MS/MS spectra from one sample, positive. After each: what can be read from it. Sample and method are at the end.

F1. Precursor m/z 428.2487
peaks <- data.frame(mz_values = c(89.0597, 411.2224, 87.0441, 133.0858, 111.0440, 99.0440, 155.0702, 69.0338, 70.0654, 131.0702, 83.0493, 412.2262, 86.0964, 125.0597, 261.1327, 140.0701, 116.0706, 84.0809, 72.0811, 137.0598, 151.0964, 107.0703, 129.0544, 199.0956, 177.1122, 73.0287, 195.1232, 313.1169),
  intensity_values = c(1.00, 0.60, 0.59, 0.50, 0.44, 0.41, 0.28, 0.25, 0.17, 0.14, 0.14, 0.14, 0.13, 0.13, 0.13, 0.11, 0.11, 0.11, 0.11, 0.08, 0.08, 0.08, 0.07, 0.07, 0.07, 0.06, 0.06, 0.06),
  ion = c("C4H9O2+", "C18H35O10+ (loss of NH3)", "C4H7O2+", "C6H13O3+", "C6H7O2+", "C5H7O2+", "C8H11O3+", "C4H5O+", NA, "C6H11O3+", "C5H7O+", NA, NA, "C7H9O2+", NA, NA, NA, NA, NA, "C8H9O2+", "C6H15O4+", "C4H11O3+", "C6H9O3+", "C10H15O4+", "C8H17O4+", "C3H5O2+", "C8H19O5+", NA))
Identity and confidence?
C18H38NO10+; most likely C18H34O10 as [M+NH4]+. No structure assigned. Eluted at 2.0 min.

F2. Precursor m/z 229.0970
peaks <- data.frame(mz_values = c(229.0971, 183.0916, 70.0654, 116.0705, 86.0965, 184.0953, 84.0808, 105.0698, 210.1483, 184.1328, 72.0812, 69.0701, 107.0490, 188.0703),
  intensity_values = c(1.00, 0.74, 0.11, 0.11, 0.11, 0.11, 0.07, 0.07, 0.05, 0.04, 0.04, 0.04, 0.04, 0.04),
  ion = c("C13H13N2O2+ precursor", "C12H11N2+ (loss of CH2O2)", "C4H8N+ (loss of C9H5NO2)", NA, NA, NA, NA, "C8H9+ (loss of C5H4N2O2)", NA, NA, NA, "C5H9+ (loss of C8H4N2O2)", "C7H7O+ (loss of C6H6N2O)", "C11H10NO2+ (loss of C2H3N)"))
Identity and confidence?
Ion formula probably C13H13N2O2+. Eluted at 1.9 min.
Ranked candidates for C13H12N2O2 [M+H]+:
  CC1=NC(C(=O)O)Cc2c1[nH]c1ccccc21: 0.32
  other: 0.68

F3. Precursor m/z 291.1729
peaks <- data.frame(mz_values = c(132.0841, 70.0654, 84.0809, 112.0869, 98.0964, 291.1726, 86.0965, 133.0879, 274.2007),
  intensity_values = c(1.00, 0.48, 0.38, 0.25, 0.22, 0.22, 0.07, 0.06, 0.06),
  ion = c("C6H14NS+ (loss of C7H13NO3)", "C4H8N+", "C5H10N+", NA, "C6H12N+ (loss of C7H15NO3S)", "C13H27N2O3S+ precursor", "C5H12N+", NA, NA))
What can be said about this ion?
C13H27N2O3S+; most likely C13H26N2O3S as [M+H]+. No structure assigned. Likely class: Carboxylic acids and derivatives. Eluted at 1.9 min.

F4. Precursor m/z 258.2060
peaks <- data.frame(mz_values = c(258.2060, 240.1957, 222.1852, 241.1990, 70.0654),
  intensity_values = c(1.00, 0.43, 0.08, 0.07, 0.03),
  ion = c("C14H28NO3+ precursor", "C14H26NO2+ (loss of H2O)", "C14H24NO+ (loss of 2 H2O)", NA, "C4H8N+ (loss of C10H20O3)"))
Annotation?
Composition C14H28NO3+; not identified further. Eluted at 2.2 min.

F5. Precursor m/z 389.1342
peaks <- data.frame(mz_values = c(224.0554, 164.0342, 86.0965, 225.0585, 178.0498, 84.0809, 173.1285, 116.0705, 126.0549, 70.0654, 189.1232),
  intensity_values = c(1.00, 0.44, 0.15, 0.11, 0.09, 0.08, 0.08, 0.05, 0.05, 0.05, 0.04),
  ion = c("C10H10NO5+ (loss of C9H11NO2)", "C8H6NO3+", "C5H12N+", NA, "C9H8NO3+", "C5H10N+", NA, "C5H10NO2+", "C6H8NO2+", "C4H8N+", NA))
Annotation?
C19H21N2O7+; most likely C19H20N2O7 as [M+H]+. No structure assigned. Likely class: Carboxylic acids and derivatives. Eluted at 2.1 min.

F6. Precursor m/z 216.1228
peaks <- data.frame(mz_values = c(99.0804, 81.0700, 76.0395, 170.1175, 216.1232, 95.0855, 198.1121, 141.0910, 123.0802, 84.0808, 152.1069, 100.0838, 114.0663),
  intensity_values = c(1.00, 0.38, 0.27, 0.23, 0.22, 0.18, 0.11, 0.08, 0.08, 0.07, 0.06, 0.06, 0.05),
  ion = c("C6H11O+ (loss of C4H7NO3)", "C6H9+ (loss of C4H9NO4)", "C2H6NO2+ (loss of C8H12O2)", "C9H16NO2+ (loss of CH2O2)", "C10H18NO4+ precursor", "C7H11+ (loss of C3H7NO4)", "C10H16NO3+ (loss of H2O)", "C8H13O2+ (loss of C2H5NO2)", "C8H11O+ (loss of C2H7NO3)", "C5H10N+ (loss of C5H8O4)", "C9H14NO+ (loss of CH2O2 + H2O)", NA, NA))
Annotation?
C10H18NO4+; most likely C10H17NO4 as [M+H]+. No structure assigned. Likely class: Carboxylic acids and derivatives. Eluted at 2.1 min.
Ranked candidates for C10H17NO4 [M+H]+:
  CC1CCCC(CC(=O)NCC(=O)O)O1 (in silico): 0.15
  other: 0.85

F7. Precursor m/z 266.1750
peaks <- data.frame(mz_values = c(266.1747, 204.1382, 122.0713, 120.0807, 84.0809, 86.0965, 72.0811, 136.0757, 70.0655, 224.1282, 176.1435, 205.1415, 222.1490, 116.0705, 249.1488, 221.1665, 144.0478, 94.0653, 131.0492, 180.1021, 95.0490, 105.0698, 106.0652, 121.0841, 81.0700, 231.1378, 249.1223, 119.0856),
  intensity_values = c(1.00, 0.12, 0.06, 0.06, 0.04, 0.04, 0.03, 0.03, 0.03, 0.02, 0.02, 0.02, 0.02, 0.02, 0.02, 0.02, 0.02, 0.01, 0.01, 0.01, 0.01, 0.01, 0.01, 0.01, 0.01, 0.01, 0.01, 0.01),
  ion = c("C15H24NO3+ precursor", "C13H18NO+ (loss of C2H6O2)", NA, "C8H10N+ (loss of C7H14O3)", "C5H10N+ (loss of C10H14O3)", "C5H12N+ (loss of C10H12O3)", "C4H10N+ (loss of C11H14O3)", "C8H10NO+ (loss of C7H14O2)", "C4H8N+ (loss of C11H16O3)", "C12H18NO3+ (loss of C3H6)", "C12H18N+ (loss of C3H6O3)", NA, "C13H20NO2+ (loss of C2H4O)", "C5H10NO2+ (loss of C10H14O)", "C15H21O3+ (loss of NH3)", NA, NA, "C6H8N+ (loss of C9H16O3)", "C9H7O+ (loss of C6H17NO2)", "C10H14NO2+ (loss of C5H10O)", "C6H7O+ (loss of C9H17NO2)", "C8H9+ (loss of C7H15NO3)", "C7H8N+ (loss of C8H16O3)", NA, "C6H9+ (loss of C9H15NO3)", "C15H19O2+ (loss of H2O + NH3)", NA, "C9H11+ (loss of C6H13NO3)"))
Annotation?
Composition C15H24NO3+; not identified further. Eluted at 1.9 min.

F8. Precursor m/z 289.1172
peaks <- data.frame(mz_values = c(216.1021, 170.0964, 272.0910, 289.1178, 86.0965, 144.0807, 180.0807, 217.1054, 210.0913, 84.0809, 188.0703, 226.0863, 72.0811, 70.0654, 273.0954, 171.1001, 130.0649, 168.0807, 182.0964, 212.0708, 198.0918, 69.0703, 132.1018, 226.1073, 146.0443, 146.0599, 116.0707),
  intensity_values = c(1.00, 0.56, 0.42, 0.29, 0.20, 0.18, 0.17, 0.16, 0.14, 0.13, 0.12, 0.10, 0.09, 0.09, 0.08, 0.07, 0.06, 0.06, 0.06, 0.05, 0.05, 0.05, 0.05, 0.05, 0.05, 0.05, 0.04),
  ion = c("C13H14NO2+ (loss of C2H3NO2)", "C12H12N+ (loss of C3H5NO4)", "C15H14NO4+ (loss of NH3)", "C15H17N2O4+ precursor", "C5H12N+", "C10H10N+ (loss of C5H7NO4)", "C13H10N+ (loss of C2H7NO4)", NA, "C14H12NO+ (loss of CH5NO3)", "C5H10N+", "C11H10NO2+ (loss of C4H7NO2)", "C14H12NO2+ (loss of CH5NO2)", "C4H10N+", "C4H8N+", NA, NA, "C9H8N+ (loss of C6H9NO4)", "C12H10N+ (loss of C3H7NO4)", "C13H12N+ (loss of C2H5NO4)", "C13H10NO2+ (loss of C2H7NO2)", "C13H12NO+ (loss of C2H5NO3)", "C5H9+", NA, NA, "C5H8NO4+ (loss of C10H9N)", "C9H8NO+ (loss of C6H9NO3)", "C5H10NO2+ (loss of C10H7NO2)"))
Best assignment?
C15H17N2O4+; most likely C15H16N2O4 as [M+H]+. No structure assigned. Likely class: Harmala alkaloids. Eluted at 2.0 min.
Ranked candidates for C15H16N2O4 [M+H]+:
  O=C(O)CCC1NC(C(=O)O)Cc2c1[nH]c1ccccc21: 0.50
  O=C(O)CCC1(C(=O)O)NCCc2c1[nH]c1ccccc21: 0.05
  other: 0.45

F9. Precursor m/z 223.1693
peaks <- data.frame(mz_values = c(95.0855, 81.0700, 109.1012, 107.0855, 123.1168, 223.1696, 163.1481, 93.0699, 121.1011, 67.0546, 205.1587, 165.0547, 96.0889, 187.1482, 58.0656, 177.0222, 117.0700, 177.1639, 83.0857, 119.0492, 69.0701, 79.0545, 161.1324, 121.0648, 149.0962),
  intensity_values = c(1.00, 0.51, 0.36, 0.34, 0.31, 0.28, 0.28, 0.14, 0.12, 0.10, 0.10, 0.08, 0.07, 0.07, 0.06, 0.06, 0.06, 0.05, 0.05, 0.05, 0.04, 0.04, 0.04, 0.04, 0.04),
  ion = c("C7H11+ (loss of C7H12O2)", "C6H9+ (loss of C8H14O2)", "C8H13+ (loss of C6H10O2)", "C8H11+ (loss of C6H12O2)", "C9H15+ (loss of C5H8O2)", "C14H23O2+ precursor", "C12H19+ (loss of C2H4O2)", "C7H9+ (loss of C7H14O2)", "C9H13+ (loss of C5H10O2)", "C5H7+ (loss of C9H16O2)", "C14H21O+ (loss of H2O)", NA, NA, "C14H19+ (loss of 2 H2O)", NA, NA, "C9H9+ (loss of C5H14O2)", "C13H21+ (loss of CH2O2)", "C6H11+ (loss of C8H12O2)", "C8H7O+ (loss of C6H16O)", "C5H9+ (loss of C9H14O2)", "C6H7+ (loss of C8H16O2)", "C12H17+ (loss of C2H6O2)", "C8H9O+ (loss of C6H14O)", "C10H13O+ (loss of C4H10O)"))
Best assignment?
Composition C14H23O2+; not identified further. Eluted at 2.2 min.

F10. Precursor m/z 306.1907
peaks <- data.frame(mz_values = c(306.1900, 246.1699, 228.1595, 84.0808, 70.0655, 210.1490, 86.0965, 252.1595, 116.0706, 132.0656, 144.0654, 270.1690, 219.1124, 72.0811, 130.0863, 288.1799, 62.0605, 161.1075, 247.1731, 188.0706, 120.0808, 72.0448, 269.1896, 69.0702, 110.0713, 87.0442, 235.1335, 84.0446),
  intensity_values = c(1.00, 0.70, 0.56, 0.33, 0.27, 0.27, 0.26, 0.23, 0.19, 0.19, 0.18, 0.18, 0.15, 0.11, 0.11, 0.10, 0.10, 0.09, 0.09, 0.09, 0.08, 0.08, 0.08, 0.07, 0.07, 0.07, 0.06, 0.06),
  ion = c("C14H28NO6+ precursor", "C12H24NO4+ (loss of C2H4O2)", "C12H22NO3+ (loss of C2H6O3)", "C5H10N+", "C4H8N+", "C12H20NO2+ (loss of C2H8O4)", "C5H12N+", "C14H22NO3+ (loss of 3 H2O)", "C5H10NO2+ (loss of C9H18O4)", "C5H10NO3+ (loss of C9H18O3)", "C6H10NO3+ (loss of C8H18O3)", "C14H24NO4+ (loss of 2 H2O)", NA, "C4H10N+", "C6H12NO2+ (loss of C8H16O4)", "C14H26NO5+ (loss of H2O)", "C2H8NO+", NA, NA, NA, "C8H10N+ (loss of C6H18O6)", "C3H6NO+", NA, "C5H9+", NA, "C4H7O2+", "C14H19O3+ (loss of H9NO3)", "C4H6NO+"))
What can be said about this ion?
C14H28NO6+; most likely C14H27NO6 as [M+H]+. No structure assigned. Eluted at 1.9 min.

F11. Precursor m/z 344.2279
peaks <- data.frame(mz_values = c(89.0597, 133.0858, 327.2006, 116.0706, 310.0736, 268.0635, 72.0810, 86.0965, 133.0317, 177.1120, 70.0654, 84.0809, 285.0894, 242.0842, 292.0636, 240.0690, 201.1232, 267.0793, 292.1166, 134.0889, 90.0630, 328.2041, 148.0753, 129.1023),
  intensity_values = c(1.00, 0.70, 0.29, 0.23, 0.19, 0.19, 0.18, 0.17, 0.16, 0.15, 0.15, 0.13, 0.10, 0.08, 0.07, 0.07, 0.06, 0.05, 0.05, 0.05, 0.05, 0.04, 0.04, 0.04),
  ion = c("C4H9O2+", "C6H13O3+", "C14H31O8+ (loss of NH3)", NA, NA, NA, NA, NA, NA, "C8H17O4+ (loss of C6H17NO4)", NA, NA, NA, NA, NA, NA, NA, NA, NA, NA, NA, NA, NA, NA))
What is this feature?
Composition C14H34NO8+; not identified further. Likely class: Organooxygen compounds. Eluted at 1.9 min.

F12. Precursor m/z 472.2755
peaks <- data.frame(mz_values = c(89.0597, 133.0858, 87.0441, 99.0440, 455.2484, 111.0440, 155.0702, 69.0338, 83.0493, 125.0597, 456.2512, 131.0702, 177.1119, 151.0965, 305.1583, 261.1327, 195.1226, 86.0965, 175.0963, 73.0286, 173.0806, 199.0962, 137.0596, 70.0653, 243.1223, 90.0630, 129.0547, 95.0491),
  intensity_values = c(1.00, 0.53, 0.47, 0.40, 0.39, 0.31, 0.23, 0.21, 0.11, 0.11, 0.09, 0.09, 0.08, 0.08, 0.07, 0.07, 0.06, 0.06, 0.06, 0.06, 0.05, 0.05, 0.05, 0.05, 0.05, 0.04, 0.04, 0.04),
  ion = c("C4H9O2+", "C6H13O3+", "C4H7O2+", "C5H7O2+", "C20H39O11+ (loss of NH3)", "C6H7O2+", "C8H11O3+", "C4H5O+", "C5H7O+", "C7H9O2+", NA, "C6H11O3+", "C8H17O4+", "C6H15O4+", NA, NA, "C8H19O5+", NA, "C8H15O4+", "C3H5O2+", "C8H13O4+", "C10H15O4+", "C8H9O2+", NA, "C12H19O5+", NA, "C6H9O3+", "C6H7O+"))
Which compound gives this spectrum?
C20H42NO11+; most likely C20H38O11 as [M+NH4]+. No structure assigned. Eluted at 2.1 min.
Ranked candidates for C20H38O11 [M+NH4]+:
  OCCOCCOCCOCCOC1COC2C(OCCOCCOCCO)COC12 (in silico): 0.12
  OCCOCCOCCOCCOC=COC=COCCOCCOCCOCCO (in silico): 0.03
  other: 0.85

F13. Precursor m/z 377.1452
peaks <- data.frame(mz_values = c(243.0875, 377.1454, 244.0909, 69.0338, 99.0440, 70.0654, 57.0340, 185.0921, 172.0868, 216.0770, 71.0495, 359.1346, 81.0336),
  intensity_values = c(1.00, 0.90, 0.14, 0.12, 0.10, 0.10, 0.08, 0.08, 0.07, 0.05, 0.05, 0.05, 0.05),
  ion = c(NA, "C17H21N4O6+ precursor", NA, "C4H5O+", "C5H7O2+", NA, "C3H5O+", NA, "C10H10N3+", "C11H10N3O2+ (loss of C6H11NO4)", "C4H7O+", "C17H19N4O5+ (loss of H2O)", "C5H5O+"))
Which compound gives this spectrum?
[M+H]+, C17H20N4O6, Cc1cc2nc3c(=O)[nH]c(=O)nc-3n(CC(O)C(O)C(O)CO)c2cc1C, Riboflavin [level 2]. Compound class: Organoheterocyclic compounds > Pteridines and derivatives. Eluted at 2.0 min.

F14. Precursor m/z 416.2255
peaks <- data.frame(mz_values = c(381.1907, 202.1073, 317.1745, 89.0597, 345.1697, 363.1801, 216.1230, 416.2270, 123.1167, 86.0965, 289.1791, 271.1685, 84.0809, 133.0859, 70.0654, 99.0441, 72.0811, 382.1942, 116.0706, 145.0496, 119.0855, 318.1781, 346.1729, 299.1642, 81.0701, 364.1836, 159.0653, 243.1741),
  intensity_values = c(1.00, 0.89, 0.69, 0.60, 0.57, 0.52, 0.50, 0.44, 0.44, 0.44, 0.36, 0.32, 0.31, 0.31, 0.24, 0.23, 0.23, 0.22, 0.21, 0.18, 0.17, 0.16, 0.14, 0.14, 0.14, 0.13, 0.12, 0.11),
  ion = c("C20H29O7+ (loss of H2O + NH3)", "C9H16NO4+", "C19H25O4+ (loss of CH9NO4)", "C4H9O2+", "C20H25O5+ (loss of H9NO3)", "C20H27O6+ (loss of 2 H2O + NH3)", "C10H18NO4+", "C20H34NO8+ precursor", "C9H15+", NA, "C18H25O3+ (loss of C2H9NO5)", "C18H23O2+ (loss of C2H11NO6)", NA, "C6H13O3+", NA, "C5H7O2+", NA, NA, NA, "C6H9O4+", "C9H11+", NA, NA, "C19H23O3+ (loss of CH11NO5)", "C6H9+", NA, "C7H11O4+", "C17H23O+ (loss of C3H11NO7)"))
What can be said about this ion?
Composition C20H34NO8+; not identified further. Eluted at 2.2 min.

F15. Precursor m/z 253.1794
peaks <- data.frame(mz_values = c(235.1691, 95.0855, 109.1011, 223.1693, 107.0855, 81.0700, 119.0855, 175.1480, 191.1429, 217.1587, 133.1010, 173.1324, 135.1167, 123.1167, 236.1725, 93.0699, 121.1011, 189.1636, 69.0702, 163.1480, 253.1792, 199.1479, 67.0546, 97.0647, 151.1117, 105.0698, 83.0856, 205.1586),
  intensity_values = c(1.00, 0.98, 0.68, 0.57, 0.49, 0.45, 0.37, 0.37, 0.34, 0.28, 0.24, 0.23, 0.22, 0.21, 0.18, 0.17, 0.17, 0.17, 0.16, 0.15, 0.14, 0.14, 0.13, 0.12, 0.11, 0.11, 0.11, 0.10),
  ion = c("C15H23O2+ (loss of H2O)", "C7H11+ (loss of C8H14O3)", "C8H13+ (loss of C7H12O3)", "C14H23O2+ (loss of CH2O)", "C8H11+ (loss of C7H14O3)", "C6H9+ (loss of C9H16O3)", "C9H11+ (loss of C6H14O3)", "C13H19+ (loss of C2H6O3)", "C13H19O+ (loss of C2H6O2)", "C15H21O+ (loss of 2 H2O)", "C10H13+ (loss of C5H12O3)", "C13H17+ (loss of C2H8O3)", "C10H15+ (loss of C5H10O3)", "C9H15+ (loss of C6H10O3)", NA, "C7H9+ (loss of C8H16O3)", "C9H13+ (loss of C6H12O3)", "C14H21+ (loss of CH2O2 + H2O)", "C5H9+ (loss of C10H16O3)", "C12H19+ (loss of C3H6O3)", "C15H25O3+ precursor", "C15H19+ (loss of 3 H2O)", "C5H7+ (loss of C10H18O3)", "C6H9O+ (loss of C9H16O2)", "C10H15O+ (loss of C5H10O2)", "C8H9+ (loss of C7H16O3)", "C6H11+ (loss of C9H14O3)", "C14H21O+ (loss of CH4O2)"))
What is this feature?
C15H25O3+; most likely C15H24O3 as [M+H]+. No structure assigned. Eluted at 2.2 min.

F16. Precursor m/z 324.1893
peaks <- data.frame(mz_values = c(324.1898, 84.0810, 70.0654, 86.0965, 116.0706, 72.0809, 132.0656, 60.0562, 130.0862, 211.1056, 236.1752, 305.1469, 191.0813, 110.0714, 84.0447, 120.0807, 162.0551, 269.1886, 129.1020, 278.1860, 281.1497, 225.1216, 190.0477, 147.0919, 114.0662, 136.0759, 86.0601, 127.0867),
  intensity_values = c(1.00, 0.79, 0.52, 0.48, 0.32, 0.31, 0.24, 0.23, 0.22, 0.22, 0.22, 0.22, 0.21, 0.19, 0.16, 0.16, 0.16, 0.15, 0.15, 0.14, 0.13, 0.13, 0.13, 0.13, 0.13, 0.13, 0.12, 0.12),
  ion = c("C14H27N3NaO4+ precursor", "C5H10N+", "C4H8N+", "C5H12N+", "C5H10NO2+", "C4H10N+", "C5H10NO3+ (loss of C9H17N2NaO)", NA, "C6H12NO2+ (loss of C8H15N2NaO2)", "C8H16N2NaO3+ (loss of C6H11NO)", "C13H22N3O+ (loss of CH5NaO3)", NA, NA, "C5H8N3+", "C4H6NO+", "C8H10N+", "C9H8NO2+ (loss of C5H19N2NaO2)", NA, "C6H13N2O+ (loss of C8H14NNaO3)", NA, NA, "C9H18N2NaO3+ (loss of C5H9NO)", NA, "C9H11N2+ (loss of C5H16NNaO4)", "C4H8N3O+", "C8H10NO+ (loss of C6H17N2NaO3)", "C4H8NO+", "C6H11N2O+ (loss of C8H16NNaO3)"))
Identity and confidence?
C14H27N3NaO4+; most likely C14H27N3O4 as [M+Na]+. No structure assigned. Another ion of the same compound would help confirm this. Eluted at 1.9 min.

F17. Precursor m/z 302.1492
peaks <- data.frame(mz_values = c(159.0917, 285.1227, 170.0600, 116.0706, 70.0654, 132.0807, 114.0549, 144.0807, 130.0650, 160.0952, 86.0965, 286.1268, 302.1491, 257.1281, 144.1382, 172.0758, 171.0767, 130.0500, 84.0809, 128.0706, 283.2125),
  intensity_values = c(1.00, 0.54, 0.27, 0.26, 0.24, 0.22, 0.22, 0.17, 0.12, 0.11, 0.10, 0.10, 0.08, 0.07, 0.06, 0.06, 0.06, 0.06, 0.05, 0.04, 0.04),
  ion = c("C10H11N2+ (loss of C6H9NO3)", "C16H17N2O3+ (loss of NH3)", "C11H8NO+ (loss of C5H12N2O2)", NA, NA, "C9H10N+ (loss of C7H10N2O3)", NA, "C10H10N+ (loss of C6H10N2O3)", NA, NA, NA, NA, "C16H20N3O3+ precursor", "C15H17N2O2+ (loss of CH3NO)", NA, NA, NA, NA, NA, NA, NA))
What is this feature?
Formula C16H19N3O3, ion [M+H]+. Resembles trp-pro (NC(Cc1c[nH]c2ccccc12)C(=O)N1CCCC1C(=O)O) but not peak for peak; possibly an isomer. Compound class: Organic acids and derivatives > Carboxylic acids and derivatives. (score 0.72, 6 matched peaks). Eluted at 2.1 min.

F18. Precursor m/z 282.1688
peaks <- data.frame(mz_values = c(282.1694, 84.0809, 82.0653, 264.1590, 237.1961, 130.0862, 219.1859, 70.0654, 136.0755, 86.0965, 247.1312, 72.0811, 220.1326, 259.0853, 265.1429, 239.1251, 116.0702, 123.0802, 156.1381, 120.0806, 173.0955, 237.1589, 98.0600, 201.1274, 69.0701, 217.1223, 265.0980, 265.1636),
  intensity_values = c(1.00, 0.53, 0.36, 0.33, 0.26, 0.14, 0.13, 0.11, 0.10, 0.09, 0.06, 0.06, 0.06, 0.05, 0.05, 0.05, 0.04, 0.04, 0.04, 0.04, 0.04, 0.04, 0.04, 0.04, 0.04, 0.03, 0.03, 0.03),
  ion = c("C15H24NO4+ precursor", "C5H10N+ (loss of C10H14O4)", "C5H8N+", "C15H22NO3+ (loss of H2O)", NA, "C6H12NO2+ (loss of C9H12O2)", NA, "C4H8N+", "C8H10NO+ (loss of C7H14O3)", "C5H12N+ (loss of C10H12O4)", NA, "C4H10N+", "C13H18NO2+ (loss of C2H6O2)", NA, "C15H21O4+ (loss of NH3)", NA, "C5H10NO2+ (loss of C10H14O2)", "C8H11O+ (loss of C7H13NO3)", "C9H18NO+ (loss of C6H6O3)", "C8H10N+ (loss of C7H14O4)", "C12H13O+ (loss of C3H11NO3)", NA, "C5H8NO+ (loss of C10H16O3)", "C14H17O+ (loss of CH7NO3)", "C5H9+", "C14H17O2+ (loss of CH7NO2)", NA, NA))
What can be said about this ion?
Composition C15H24NO4+; not identified further. Eluted at 2.2 min.

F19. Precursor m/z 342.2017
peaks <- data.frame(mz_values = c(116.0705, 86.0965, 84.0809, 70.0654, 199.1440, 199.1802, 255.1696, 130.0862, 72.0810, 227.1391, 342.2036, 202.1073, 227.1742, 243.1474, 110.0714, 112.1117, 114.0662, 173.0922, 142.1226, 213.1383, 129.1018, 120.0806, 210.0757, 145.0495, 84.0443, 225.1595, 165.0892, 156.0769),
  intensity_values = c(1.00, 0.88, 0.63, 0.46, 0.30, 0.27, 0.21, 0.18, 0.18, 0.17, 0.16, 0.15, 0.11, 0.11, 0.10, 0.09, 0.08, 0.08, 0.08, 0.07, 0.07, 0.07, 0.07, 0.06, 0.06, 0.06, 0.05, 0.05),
  ion = c("C5H10NO2+", "C5H12N+", "C5H10N+", "C4H8N+", "C10H19N2O2+ (loss of C6H9NO3)", "C11H23N2O+ (loss of C5H5NO4)", "C13H23N2O3+ (loss of C3H5NO2)", "C6H12NO2+", "C4H10N+", "C11H19N2O3+ (loss of C5H9NO2)", "C16H28N3O5+ precursor", "C9H16NO4+ (loss of C7H12N2O)", "C12H23N2O2+ (loss of C4H5NO3)", NA, "C5H8N3+", "C7H14N+", "C4H8N3O+", "C7H13N2O3+ (loss of C9H15NO2)", "C8H16NO+", "C14H17N2+ (loss of C2H11NO5)", "C6H13N2O+", "C8H10N+", "C10H12NO4+ (loss of C6H16N2O)", "C6H9O4+ (loss of C10H19N3O)", "C4H6NO+", "C12H21N2O2+ (loss of C4H7NO3)", NA, "C6H10N3O2+ (loss of C10H18O3)"))
Which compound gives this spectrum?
C16H28N3O5+; most likely C16H27N3O5 as [M+H]+. No structure assigned. Eluted at 2.1 min.

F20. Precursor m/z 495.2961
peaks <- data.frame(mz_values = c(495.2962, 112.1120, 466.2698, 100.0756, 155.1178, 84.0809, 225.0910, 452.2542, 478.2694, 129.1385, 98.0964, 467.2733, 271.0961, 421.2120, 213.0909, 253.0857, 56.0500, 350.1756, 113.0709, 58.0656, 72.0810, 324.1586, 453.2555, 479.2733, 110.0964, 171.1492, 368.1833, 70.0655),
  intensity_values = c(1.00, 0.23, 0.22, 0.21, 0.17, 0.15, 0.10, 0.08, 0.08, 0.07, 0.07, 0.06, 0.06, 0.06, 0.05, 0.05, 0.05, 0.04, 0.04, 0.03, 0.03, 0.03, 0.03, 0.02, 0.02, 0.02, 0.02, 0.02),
  ion = c("C28H39N4O4+ precursor", "C7H14N+", "C27H36N3O4+ (loss of CH3N)", "C5H10NO+", "C8H15N2O+", "C5H10N+", "C15H13O2+", "C26H34N3O4+ (loss of C2H5N)", "C28H36N3O4+ (loss of NH3)", "C7H17N2+", "C6H12N+", NA, "C16H15O4+", "C25H29N2O4+ (loss of C3H10N2)", "C14H13O2+", "C16H13O3+", "C3H6N+", "C22H24NO3+ (loss of C6H15N3O)", "C5H9N2O+", "C3H8N+", "C4H10N+", "C20H22NO3+ (loss of C8H17N3O)", NA, NA, "C7H12N+", "C9H19N2O+", "C20H24N4O3+•", "C4H8N+"))
Which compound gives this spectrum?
C28H39N4O4+; most likely C28H38N4O4 as [M+H]+. No structure assigned. Likely class: Macrolactams. Eluted at 2.0 min.
Ranked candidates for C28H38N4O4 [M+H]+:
  O=C1CC2NCCCNCCCCN(CCCN1)C(=O)CCc1ccc(O)c(c1)Oc1ccc2cc1 (in silico): 0.18
  other: 0.82

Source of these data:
Sample origin: Mus musculus
Mass spectrometer: Q Exactive
Study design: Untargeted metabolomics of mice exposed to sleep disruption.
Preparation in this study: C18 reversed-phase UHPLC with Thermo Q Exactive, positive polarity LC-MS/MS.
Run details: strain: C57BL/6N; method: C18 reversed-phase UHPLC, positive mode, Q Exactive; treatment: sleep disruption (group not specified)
Title: ONR MouseStudy
